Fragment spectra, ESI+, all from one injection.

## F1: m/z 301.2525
strong (>30%): 283.2420 [C21H31+ (loss of H2O)] 301.2524 [precursor] 187.1481 [C14H19+]
medium (5-30%): 161.1324 [C12H17+] 135.1168 147.1168 121.1011 159.1168 [C12H15+] 95.0855 [C7H11+] 175.1480 [C13H19+] 173.1325 [C13H17+] 81.0700 [C6H9+] 149.1325 [C11H17+] 107.0855 [C8H11+] 189.1637 [C14H21+] 133.1011 109.1011 [C8H13+] 201.1636 [C15H21+] 165.1274 [C11H17O+] 93.0699 [C7H9+] 145.1012 105.0699 [C8H9+] 119.0855 [C9H11+] 163.1481 [C12H19+] 227.1795 [C17H23+ (loss of C4H10O)] 123.1168 [C9H15+] 213.1637 [C16H21+ (loss of C5H12O)] 283.1758
Annotation: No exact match. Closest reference: Androsterone, CC12CCC3C(CCC4CC(O)CCC43C)C1CCC2=O ([M+H-H2O]+ 273.2213), shifted by +28.0313 (+C2H4). That gives C21H33O+. The formula is firmer than the structure. RT = 4.8 min

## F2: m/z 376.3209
strong (>30%): 376.3212 [precursor] 359.2945 [C24H39O2+ (loss of NH3)] 135.1168 95.0855 [C7H11+] 81.0701 [C6H9+] 149.1326 [C11H17+] 109.1012 [C8H13+] 121.1012 163.1482 [C12H19+] 195.1379 [C12H19O2+]
medium (5-30%): 249.1849 [C16H25O2+] 107.0855 [C8H11+] 177.1640 [C13H21+] 83.0857 [C6H11+] 189.1636 [C14H21+] 93.0699 [C7H9+] 263.2010 [C17H27O2+] 203.1794 [C15H23+] 123.1168 [C9H15+] 181.1222 [C11H17O2+] 67.0546 [C5H7+] 323.2729 [C24H35+ (loss of 2 H2O + NH3)] 217.1946 [C16H25+] 147.1167 177.1271 [C12H17O+] 209.1533 [C13H21O2+] 341.2841 [C24H37O+ (loss of H2O + NH3)] 151.1118 [C10H15O+]
Annotation: The ion is C24H42NO2+. Likely class: Steroids and steroid derivatives. RT = 4.8 min

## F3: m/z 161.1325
strong (>30%): 161.1326 [precursor] 119.0855 [C9H11+ (loss of C3H6)] 105.0699 [C8H9+ (loss of C4H8)] 133.1012
medium (5-30%): 81.0701 [C6H9+ (loss of C6H8)] 91.0543 [C7H7+ (loss of C5H10)] 93.0699 [C7H9+ (loss of C5H8)] 144.0806 79.0544 [C6H7+ (loss of C6H10)]
weak (<5%): 95.0853 [C7H11+ (loss of C5H6)] 67.0547 [C5H7+ (loss of C7H10)] 117.0698 [C9H9+ (loss of C3H8)] 69.0702 [C5H9+ (loss of C7H8)] 107.0855 [C8H11+ (loss of C4H6)] 55.0547 [C4H7+] 143.0856 133.0649 128.0618
Annotation: The ion is C12H17+. Possibly formed in the source. RT = 4.8 min

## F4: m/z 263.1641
strong (>30%): 263.1643 [precursor] 121.1012 207.1015 [C12H15O3+ (loss of C4H8)] 107.0856 [C8H11+] 245.1900 81.0701 [C6H9+] 93.0700 [C7H9+] 179.1068 [C11H15O2+ (loss of C5H8O)] 149.1325 [C11H17+] 95.0856 [C7H11+] 147.1168 135.1167 151.1116 [C10H15O+] 133.1010 203.1431 [C14H19O+ (loss of C2H4O2)]
medium (5-30%): 105.0700 [C8H9+] 109.1012 [C8H13+] 227.1792 109.0648 [C7H9O+] 161.0959 [C11H13O+] 119.0855 [C9H11+] 79.0543 [C6H7+] 67.0546 [C5H7+] 203.1796 71.0494 [C4H7O+] 165.0910 [C10H13O2+ (loss of C6H10O)] 165.1273 [C11H17O+ (loss of C5H6O2)] 97.0648 [C6H9O+]
Annotation: The ion is C16H23O3+. RT = 4.8 min

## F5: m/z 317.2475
strong (>30%): 317.2475 [precursor] 299.2368 [C21H31O+ (loss of H2O)] 281.2263 [C21H29+ (loss of 2 H2O)] 85.0649 [C5H9O+]
medium (5-30%): 107.0855 [C8H11+] 159.1169 [C12H15+] 147.1167 161.1325 [C12H17+] 135.1168 173.1325 [C13H17+] 121.1012 203.1429 145.1011 187.1481 [C14H19+] 189.1273 133.1011 119.0855 [C9H11+] 109.1012 [C8H13+] 185.1324 [C14H17+] 171.1168 [C13H15+] 81.0700 [C6H9+] 199.1481 [C15H19+] 95.0855 [C7H11+] 191.1429 149.1325 [C11H17+] 93.0699 [C7H9+] 255.2106 [C19H27+ (loss of C2H6O2)] 105.0699 [C8H9+]
Annotation: Tentative: pregnenolone (C21H32O2, [M+H]+), CC(=O)C1CCC2C3CC=C4CC(O)CCC4(C)C3CCC12C, or a close isomer. (Lipids and lipid-like molecules / Steroids and steroid derivatives). RT = 4.8 min

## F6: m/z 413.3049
strong (>30%): 413.3059 [precursor]
medium (5-30%): 95.0855 [C7H11+] 159.1166 [C12H15+] 107.0856 [C8H11+] 81.0700 [C6H9+] 133.1010 395.2942 [C27H39O2+ (loss of H2O)] 145.1012 255.2105 [C19H27+] 147.1167 213.1637 [C16H21+] 201.1637 [C15H21+] 227.1800 [C17H23+] 109.1011 [C8H13+] 119.0855 [C9H11+] 161.1328 [C12H17+] 121.1009 173.1326 [C13H17+] 215.1797 [C16H23+] 135.1171 105.0699 [C8H9+] 93.0700 [C7H9+] 175.1487 [C13H19+] 187.1485 [C14H19+] 131.0859 [C10H11+] 377.2837 [C27H37O+ (loss of 2 H2O)] 149.1333 [C11H17+] 157.1009 [C12H13+]
Annotation: The ion is C27H41O3+. Likely class: Steroids and steroid derivatives. RT = 4.9 min

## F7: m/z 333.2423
strong (>30%): 297.2213 [C21H29O+ (loss of 2 H2O)] 333.2425 [precursor] 279.2108 [C21H27+ (loss of 3 H2O)]
medium (5-30%): 159.1169 [C12H15+] 215.1432 [C15H19O+] 315.2316 [C21H31O2+ (loss of H2O)] 85.0649 [C5H9O+] 145.1011 147.1168 107.0855 [C8H11+] 95.0856 [C7H11+] 157.1012 [C12H13+] 253.1952 [C19H25+ (loss of C2H8O3)] 133.1011 255.2104 [C19H27+ (loss of C2H6O3)] 173.1325 [C13H17+] 213.1639 [C16H21+] 223.1482 121.1012 161.1324 [C12H17+] 185.1326 [C14H17+] 171.1169 [C13H15+] 81.0700 [C6H9+] 215.1785 [C16H23+] 105.0699 [C8H9+] 131.0856 [C10H11+] 109.1011 [C8H13+] 93.0699 [C7H9+]
Annotation: The ion is C21H33O3+. Likely class: Steroids and steroid derivatives. RT = 4.9 min

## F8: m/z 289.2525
strong (>30%): 81.0700 [C6H9+] 149.1326 [C11H17+] 95.0855 [C7H11+] 109.1012 [C8H13+] 107.0855 [C8H11+] 289.2524 [precursor] 93.0699 [C7H9+] 121.1012
medium (5-30%): 135.1167 123.1168 [C9H15+] 271.2421 [C20H31+ (loss of H2O)] 161.1326 [C12H17+] 175.1481 [C13H19+] 163.1481 [C12H19+] 147.1168 69.0702 [C5H9+] 105.0699 [C8H9+] 67.0546 [C5H7+] 119.0855 [C9H11+] 137.1324 [C10H17+] 177.1638 [C13H21+] 111.0805 [C7H11O+] 79.0544 [C6H7+] 133.1012 191.1793 [C14H23+ (loss of C6H10O)] 159.1170 [C12H15+] 139.1116 [C9H15O+] 215.1793 [C16H23+ (loss of C4H10O)]
Annotation: The ion is C20H33O+. RT = 4.9 min

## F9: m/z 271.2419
strong (>30%): 271.2420 [precursor]
medium (5-30%): 161.1325 [C12H17+] 175.1482 [C13H19+ (loss of C7H12)] 109.1012 [C8H13+] 149.1326 [C11H17+] 215.1796 [C16H23+ (loss of C4H8)] 81.0701 [C6H9+] 95.0856 [C7H11+] 147.1168 107.0856 [C8H11+] 123.1168 [C9H15+] 121.1012 135.1168 163.1482 [C12H19+] 159.1168 [C12H15+] 201.1637 [C15H21+ (loss of C5H10)] 119.0855 [C9H11+] 93.0700 [C7H9+] 105.0700 [C8H9+] 173.1326 [C13H17+ (loss of C7H14)] 133.1012 145.1011 187.1483 [C14H19+ (loss of C6H12)] 189.1637 [C14H21+ (loss of C6H10)]
weak (<5%): 67.0546 [C5H7+] 253.1953 229.1954 [C17H25+ (loss of C3H6)] 69.0701 [C5H9+]
Annotation: The ion is C20H31+. RT = 4.9 min

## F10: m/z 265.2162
strong (>30%): 265.2166 [precursor] 81.0700 [C6H9+] 95.0856 [C7H11+] 107.0856 [C8H11+] 121.1012 247.2058 [C17H27O+ (loss of H2O)] 93.0699 [C7H9+] 135.1169 109.1012 [C8H13+]
medium (5-30%): 181.1224 [C11H17O2+ (loss of C6H12)] 163.1482 [C12H19+] 163.1118 [C11H15O+] 69.0702 [C5H9+] 219.2106 [C16H27+ (loss of CH2O2)] 83.0857 [C6H11+] 67.0546 [C5H7+] 57.0704 [C4H9+] 149.1326 [C11H17+] 145.1014 229.1960 [C17H25+ (loss of 2 H2O)] 123.1167 [C9H15+] 97.1012 [C7H13+] 79.0543 [C6H7+] 149.0963 [C10H13O+] 205.1952 [C15H25+ (loss of C2H4O2)] 195.1378 [C12H19O2+ (loss of C5H10)] 127.1116 [C8H15O+] 177.1276 [C12H17O+ (loss of C5H12O)]
Annotation: The ion is C17H29O2+. RT = 4.9 min

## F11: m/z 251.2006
strong (>30%): 95.0856 [C7H11+] 109.1013 [C8H13+] 81.0701 [C6H9+] 251.2011 [precursor] 121.1012 123.1169 [C9H15+] 191.1794 [C14H23+ (loss of C2H4O2)] 135.1169
medium (5-30%): 107.0856 [C8H11+] 67.0546 [C5H7+] 233.1903 [C16H25O+ (loss of H2O)] 215.1797 [C16H23+ (loss of 2 H2O)] 69.0703 [C5H9+] 93.0699 [C7H9+] 83.0857 [C6H11+] 163.1116 [C11H15O+ (loss of C5H12O)] 55.0548 [C4H7+] 149.1330 [C11H17+] 177.1276 [C12H17O+ (loss of C4H10O)] 159.1175 137.1324 [C10H17+] 181.1227 [C11H17O2+ (loss of C5H10)] 79.0544 [C6H7+] 97.1015 [C7H13+] 151.1488 [C11H19+] 195.1381 [C12H19O2+ (loss of C4H8)] 145.1012
weak (<5%): 133.1010
Annotation: The ion is C16H27O2+. Likely class: Fatty Acyls. RT = 4.9 min

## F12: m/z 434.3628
strong (>30%): 399.3257 [C27H43O2+ (loss of H2O + NH3)] 434.3631 [precursor]
medium (5-30%): 95.0856 [C7H11+] 135.1168 81.0700 [C6H9+] 109.1012 [C8H13+] 161.1326 [C12H17+] 149.1326 [C11H17+] 121.1013 215.1796 [C16H23+] 147.1169 107.0855 [C8H11+] 289.2157 [C19H29O2+] 133.1011 243.2110 [C18H27+] 163.1482 [C12H19+] 263.2007 [C17H27O2+] 175.1480 [C13H19+] 97.1013 [C7H13+] 203.1797 [C15H23+] 123.1168 [C9H15+] 119.0855 [C9H11+] 317.2479 [C21H33O2+] 105.0698 [C8H9+] 371.3318 [C26H43O+ (loss of CH5NO2)] 93.0699 [C7H9+] 201.1638 [C15H21+] 189.1644 [C14H21+]
Annotation: The ion is C27H48NO3+. Likely class: Steroids and steroid derivatives. RT = 4.9 min.
Structure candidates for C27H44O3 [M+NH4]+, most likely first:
  0.30 3-hydroxy-5-cholestenoic acid, CC(CCCC(C)C1CCC2C3CC=C4CC(O)CCC4(C)C3CCC12C)C(=O)O
  0.70 none of these

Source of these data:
Source given for the study: environmental samples
Mass spectrometer: Q Exactive
Study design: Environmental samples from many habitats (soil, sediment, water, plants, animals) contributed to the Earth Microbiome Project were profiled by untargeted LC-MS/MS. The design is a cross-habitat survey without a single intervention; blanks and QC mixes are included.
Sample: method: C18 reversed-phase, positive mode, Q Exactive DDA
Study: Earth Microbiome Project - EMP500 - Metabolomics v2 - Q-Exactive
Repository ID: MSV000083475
